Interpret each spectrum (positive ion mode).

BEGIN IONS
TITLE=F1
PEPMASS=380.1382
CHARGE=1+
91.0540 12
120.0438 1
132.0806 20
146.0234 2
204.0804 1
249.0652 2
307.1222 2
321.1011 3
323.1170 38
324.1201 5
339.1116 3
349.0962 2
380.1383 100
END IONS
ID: Level 3: C24H17N3O2 | [M+H]+ | Benzomalvin B or isomer | C1(=Cc2ccccc2)c2nc3ccccc3c(=O)n2-c2ccccc2C(=O)N1C. Compound class: Organoheterocyclic compounds > Pyrimidodiazepines. Observed at 5 s.
Annotated peaks: 91.0540 C7H7+; 120.0438 C7H6NO+; 132.0806 C9H10N+; 204.0804 C15H10N+; 249.0652 C15H9N2O2+; 307.1222 C22H15N2+; 321.1011 C22H13N2O+; 323.1170 C22H15N2O+; 339.1116 C22H15N2O2+; 349.0962 C23H13N2O2+; 380.1383 C24H18N3O2+ precursor

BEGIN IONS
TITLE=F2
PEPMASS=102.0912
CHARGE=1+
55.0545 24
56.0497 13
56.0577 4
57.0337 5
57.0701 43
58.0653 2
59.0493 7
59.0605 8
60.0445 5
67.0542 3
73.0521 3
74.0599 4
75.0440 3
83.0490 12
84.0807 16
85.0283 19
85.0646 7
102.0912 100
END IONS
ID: The ion is C5H12NO+. Observed at 8 s.
Annotated peaks: 55.0545 C4H7+; 56.0497 C3H6N+; 57.0337 C3H5O+; 57.0701 C4H9+; 58.0653 C3H8N+; 59.0493 C3H7O+; 60.0445 C2H6NO+; 67.0542 C5H7+; 74.0599 C3H8NO+; 84.0807 C5H10N+; 85.0646 C5H9O+; 102.0912 C5H12NO+ precursor

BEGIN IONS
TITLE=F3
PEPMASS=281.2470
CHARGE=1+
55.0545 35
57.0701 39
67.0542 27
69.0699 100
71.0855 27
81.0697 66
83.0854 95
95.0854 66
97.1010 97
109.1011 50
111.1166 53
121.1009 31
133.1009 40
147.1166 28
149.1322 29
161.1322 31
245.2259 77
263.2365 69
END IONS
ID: The ion is C18H33O2+. Likely class: Fatty Acyls. Observed at 13 s.
Annotated peaks: 55.0545 C4H7+; 57.0701 C4H9+; 67.0542 C5H7+; 69.0699 C5H9+; 71.0855 C5H11+; 81.0697 C6H9+; 83.0854 C6H11+; 95.0854 C7H11+; 97.1010 C7H13+; 109.1011 C8H13+; 111.1166 C8H15+; 133.1009 C10H13+; 147.1166 C11H15+; 149.1322 C11H17+; 245.2259 C18H29+; 263.2365 C18H31O+

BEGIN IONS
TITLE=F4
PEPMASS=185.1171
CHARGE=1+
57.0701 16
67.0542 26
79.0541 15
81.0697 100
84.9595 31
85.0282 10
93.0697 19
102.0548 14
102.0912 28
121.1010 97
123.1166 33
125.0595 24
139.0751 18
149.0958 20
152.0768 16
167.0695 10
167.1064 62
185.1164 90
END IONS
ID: Likely formula C10H16O3 ([M+H]+, ion C10H17O3+). Observed at 15 s.
Annotated peaks: 57.0701 C4H9+; 67.0542 C5H7+; 79.0541 C6H7+; 81.0697 C6H9+; 85.0282 C4H5O2+; 93.0697 C7H9+; 123.1166 C9H15+; 125.0595 C7H9O2+; 139.0751 C8H11O2+; 149.0958 C10H13O+; 167.1064 C10H15O2+; 185.1164 C10H17O3+ precursor

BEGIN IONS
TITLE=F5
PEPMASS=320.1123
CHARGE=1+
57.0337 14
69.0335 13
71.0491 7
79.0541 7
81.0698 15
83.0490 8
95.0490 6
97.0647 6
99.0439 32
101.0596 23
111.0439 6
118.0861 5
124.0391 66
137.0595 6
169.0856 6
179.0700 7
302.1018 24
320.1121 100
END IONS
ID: The ion is C16H18NO6+. Observed at 17 s.
Annotated peaks: 57.0337 C3H5O+; 69.0335 C4H5O+; 71.0491 C4H7O+; 79.0541 C6H7+; 81.0698 C6H9+; 83.0490 C5H7O+; 95.0490 C6H7O+; 97.0647 C6H9O+; 99.0439 C5H7O2+; 101.0596 C5H9O2+; 111.0439 C6H7O2+; 118.0861 C5H12NO2+; 124.0391 C6H6NO2+; 137.0595 C8H9O2+; 169.0856 C9H13O3+; 179.0700 C10H11O3+; 302.1018 C16H16NO5+; 320.1121 C16H18NO6+ precursor

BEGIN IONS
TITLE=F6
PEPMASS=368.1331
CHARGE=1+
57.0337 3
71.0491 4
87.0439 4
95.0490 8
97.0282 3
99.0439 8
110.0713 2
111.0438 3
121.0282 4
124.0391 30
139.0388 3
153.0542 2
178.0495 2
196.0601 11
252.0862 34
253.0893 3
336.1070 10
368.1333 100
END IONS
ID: The ion is C17H22NO8+. This ion alone may not settle the call. Observed at 18 s.
Annotated peaks: 57.0337 C3H5O+; 71.0491 C4H7O+; 87.0439 C4H7O2+; 95.0490 C6H7O+; 97.0282 C5H5O2+; 99.0439 C5H7O2+; 111.0438 C6H7O2+; 121.0282 C7H5O2+; 124.0391 C6H6NO2+; 139.0388 C7H7O3+; 153.0542 C8H9O3+; 178.0495 C9H8NO3+; 196.0601 C9H10NO4+; 252.0862 C12H14NO5+; 336.1070 C16H18NO7+; 368.1333 C17H22NO8+ precursor

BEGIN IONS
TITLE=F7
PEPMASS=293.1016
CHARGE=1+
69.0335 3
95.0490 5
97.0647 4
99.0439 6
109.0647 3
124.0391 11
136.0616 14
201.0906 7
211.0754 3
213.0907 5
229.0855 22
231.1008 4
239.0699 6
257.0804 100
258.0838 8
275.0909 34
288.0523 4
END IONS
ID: C15H16O6, [M+H]+: Altenuene or an isomer (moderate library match). COc1cc(O)c2c(c1)C1=CC(O)C(O)CC1(C)OC2=O. Compound class: Benzopyrans. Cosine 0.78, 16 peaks. Observed at 25 s.
Annotated peaks: 69.0335 C4H5O+; 201.0906 C13H13O2+; 211.0754 C14H11O2+; 213.0907 C14H13O2+; 229.0855 C14H13O3+; 231.1008 C14H15O3+; 239.0699 C15H11O3+; 257.0804 C15H13O4+; 275.0909 C15H15O5+

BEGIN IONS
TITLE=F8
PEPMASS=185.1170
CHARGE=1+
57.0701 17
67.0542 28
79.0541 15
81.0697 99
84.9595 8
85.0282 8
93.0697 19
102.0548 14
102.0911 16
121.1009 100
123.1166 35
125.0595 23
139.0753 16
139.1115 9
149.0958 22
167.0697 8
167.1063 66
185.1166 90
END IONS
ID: Likely formula C10H16O3 ([M+H]+, ion C10H17O3+). Observed at 26 s.
Annotated peaks: 57.0701 C4H9+; 67.0542 C5H7+; 79.0541 C6H7+; 81.0697 C6H9+; 85.0282 C4H5O2+; 93.0697 C7H9+; 123.1166 C9H15+; 125.0595 C7H9O2+; 139.0753 C8H11O2+; 139.1115 C9H15O+; 149.0958 C10H13O+; 167.1063 C10H15O2+; 185.1166 C10H17O3+ precursor

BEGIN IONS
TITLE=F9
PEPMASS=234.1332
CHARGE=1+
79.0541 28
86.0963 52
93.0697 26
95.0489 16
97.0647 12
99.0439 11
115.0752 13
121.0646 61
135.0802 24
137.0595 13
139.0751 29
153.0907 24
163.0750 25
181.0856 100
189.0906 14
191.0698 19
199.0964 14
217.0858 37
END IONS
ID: The ion is C10H20NO5+. Observed at 26 s.
Annotated peaks: 79.0541 C6H7+; 93.0697 C7H9+; 95.0489 C6H7O+; 97.0647 C6H9O+; 99.0439 C5H7O2+; 115.0752 C6H11O2+; 121.0646 C8H9O+; 135.0802 C9H11O+; 137.0595 C8H9O2+; 139.0751 C8H11O2+; 153.0907 C9H13O2+; 163.0750 C10H11O2+; 181.0856 C10H13O3+; 199.0964 C10H15O4+

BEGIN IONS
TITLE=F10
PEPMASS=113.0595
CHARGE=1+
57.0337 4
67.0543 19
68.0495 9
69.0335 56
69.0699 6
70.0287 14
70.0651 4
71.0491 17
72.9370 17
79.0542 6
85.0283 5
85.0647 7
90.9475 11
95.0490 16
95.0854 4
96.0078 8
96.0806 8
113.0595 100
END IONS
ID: The ion is C6H9O2+. Observed at 26 s.
Annotated peaks: 57.0337 C3H5O+; 67.0543 C5H7+; 69.0335 C4H5O+; 69.0699 C5H9+; 71.0491 C4H7O+; 85.0283 C4H5O2+; 85.0647 C5H9O+; 95.0490 C6H7O+; 113.0595 C6H9O2+ precursor
Possible structures for C6H10O3 [M+H-H2O]+ (probability): 14% (Hydroxyethyl)methacrylate, C=C(C)C(=O)OCCO; 86% other

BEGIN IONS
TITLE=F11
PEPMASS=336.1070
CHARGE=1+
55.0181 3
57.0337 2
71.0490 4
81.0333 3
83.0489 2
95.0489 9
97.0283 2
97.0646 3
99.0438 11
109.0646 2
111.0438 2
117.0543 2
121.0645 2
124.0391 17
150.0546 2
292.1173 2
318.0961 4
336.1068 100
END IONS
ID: The ion is C16H18NO7+. Observed at 28 s.
Annotated peaks: 55.0181 C3H3O+; 57.0337 C3H5O+; 71.0490 C4H7O+; 81.0333 C5H5O+; 83.0489 C5H7O+; 95.0489 C6H7O+; 97.0283 C5H5O2+; 97.0646 C6H9O+; 99.0438 C5H7O2+; 109.0646 C7H9O+; 111.0438 C6H7O2+; 117.0543 C5H9O3+; 121.0645 C8H9O+; 124.0391 C6H6NO2+; 150.0546 C8H8NO2+; 292.1173 C15H18NO5+; 318.0961 C16H16NO6+; 336.1068 C16H18NO7+ precursor

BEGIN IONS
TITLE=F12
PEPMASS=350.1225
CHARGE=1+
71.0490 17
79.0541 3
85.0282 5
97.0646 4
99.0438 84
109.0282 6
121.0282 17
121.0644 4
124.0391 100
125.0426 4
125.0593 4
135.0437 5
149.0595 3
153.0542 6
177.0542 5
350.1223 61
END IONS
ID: The ion is C17H20NO7+. Observed at 28 s.
Annotated peaks: 71.0490 C4H7O+; 85.0282 C4H5O2+; 99.0438 C5H7O2+; 109.0282 C6H5O2+; 121.0282 C7H5O2+; 121.0644 C8H9O+; 124.0391 C6H6NO2+; 135.0437 C8H7O2+; 153.0542 C8H9O3+; 177.0542 C10H9O3+; 350.1223 C17H20NO7+ precursor

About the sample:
Organism: Alternaria
Instrument: Q Exactive
Method: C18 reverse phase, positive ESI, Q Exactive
Extract: ethyl acetate
Material: fungal culture extract
Time: 3 weeks
Dataset: Chemical and Genetic Fungal Diversity
Tags: LCMS, ALTERNARIA
